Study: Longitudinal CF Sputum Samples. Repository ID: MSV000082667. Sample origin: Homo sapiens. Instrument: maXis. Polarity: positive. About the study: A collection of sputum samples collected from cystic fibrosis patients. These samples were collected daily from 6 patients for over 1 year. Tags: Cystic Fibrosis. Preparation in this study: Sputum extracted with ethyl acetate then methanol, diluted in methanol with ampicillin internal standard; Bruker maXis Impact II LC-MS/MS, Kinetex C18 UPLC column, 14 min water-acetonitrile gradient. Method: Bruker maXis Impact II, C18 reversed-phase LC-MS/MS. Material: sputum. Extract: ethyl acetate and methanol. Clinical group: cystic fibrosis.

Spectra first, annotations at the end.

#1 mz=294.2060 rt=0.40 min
221.115 100 C13H17O3+ (C4H11N lost) / 161.096 66 C11H13O+ / 294.204 39 C17H28NO3+ (precursor) / 277.173 28 / 105.069 16 C8H9+ / 203.107 15 / 165.053 13 C9H9O3+ / 212.948 13 / 118.919 12 / 222.090 12 / 252.971 11 / 212.992 11 / 220.856 10 / 237.911 10 / 131.954 10 / 179.103 10 / 222.125 10 / 278.189 10
#2 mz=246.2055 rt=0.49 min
229.180 100 C13H25O3+ (NH3 lost) / 173.118 89 C9H17O3+ (C4H11N lost) / 155.107 38 / 230.182 14 / 174.114 13 / 229.081 12 / 157.045 10 / 215.113 10 / 237.024 10 / 226.959 8 / 202.965 8 / 198.871 7 / 183.000 7 / 145.050 7 / 172.978 6 / 189.105 6 / 97.969 5 / 109.097 5
#3 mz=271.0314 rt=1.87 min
271.032 100 C9H11N4O2S2+ (precursor) / 156.010 85 C6H6NO2S+ (piece *S(=O)(=O)c1ccc(N)cc1) / 108.042 11 / 92.048 9 C6H6N+ (piece *c1ccc(N)cc1) / 157.014 5
#4 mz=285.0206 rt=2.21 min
156.011 100 C6H6NO2S+ (piece *S(=O)(=O)c1ccc(N)cc1) / 285.021 100 C10H10ClN4O2S+ (precursor) / 108.043 15 C6H6NO+ / 92.049 10 C6H6N+ (piece *c1ccc(N)cc1) / 157.013 7
#5 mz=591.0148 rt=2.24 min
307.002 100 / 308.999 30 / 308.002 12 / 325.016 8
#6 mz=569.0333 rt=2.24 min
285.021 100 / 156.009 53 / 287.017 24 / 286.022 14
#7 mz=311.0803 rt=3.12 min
311.079 100 C12H15N4O4S+ (precursor) / 156.075 21 C6H10N3O2+ / 156.010 9 C6H6NO2S+ / 245.102 7 C12H13N4O2+ (H2O2S lost) / 108.043 4 C6H6NO+ / 92.048 4 C6H6N+ / 141.054 3 / 155.066 3 / 218.025 2 / 157.079 2 / 230.072 2 / 173.060 2 / 93.059 1 / 246.958 1 / 125.055 1 / 127.047 1 / 180.973 1 / 215.054 1
#8 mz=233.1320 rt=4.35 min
233.131 100 / 191.085 14 C15H11+ (C3H6 lost) / 218.109 13 / 91.053 12 C7H7+ / 205.097 9 / 105.070 8 C8H9+ / 117.069 8 C9H9+ / 204.091 7 / 155.084 5 C12H11+ (C6H6 lost) / 178.075 5 / 203.087 4 C16H11+ (C2H6 lost) / 202.076 3 / 217.101 3 C17H13+ (CH4 lost) / 190.077 3 / 192.090 2 / 219.112 2 / 179.082 2 / 193.083 2

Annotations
1 (294.2060): The ion is C17H28NO3+.
2 (246.2055): The ion is C13H28NO3+. (p = 0.92)
3 (271.0314): [M+H]+, C9H10N4O2S2, Cc1nnc(NS(=O)(=O)c2ccc(N)cc2)s1, sulfamethizole [level 2]. Class: Benzenoids / Benzene and substituted derivatives.
4 (285.0206): Sulfachloropyridazine, Nc1ccc(S(=O)(=O)Nc2ccc(Cl)nn2)cc1; C10H9ClN4O2S, [M+H]+. No standard was run. Likely class: Benzene and substituted derivatives. (p = 0.91).
Ranked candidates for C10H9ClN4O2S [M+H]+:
  Sulfachloropyridazine, Nc1ccc(S(=O)(=O)Nc2ccc(Cl)nn2)cc1 (0.91)
  Sulfaclozine, Nc1ccc(S(=O)(=O)Nc2cncc(Cl)n2)cc1 (0.04)
  not listed (0.05)
5 (591.0148): The ion is C20H18Cl2N8NaO4S2+. Likely class: Benzene and substituted derivatives.
6 (569.0333): The ion is C20H19Cl2N8O4S2+. Likely class: Benzene and substituted derivatives. (p = 0.99)
7 (311.0803): [M+H]+ of C12H14N4O4S. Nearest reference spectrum Sulfadimethoxine, COc1cc(NS(=O)(=O)c2ccc(N)cc2)nc(OC)n1; the fit is partial, so an isomer is as likely. Alternative with the same formula: Sulfadoxine (COc1ncnc(NS(=O)(=O)c2ccc(N)cc2)c1OC).
8 (233.1320): The ion is C18H17+. (p = 1.00)
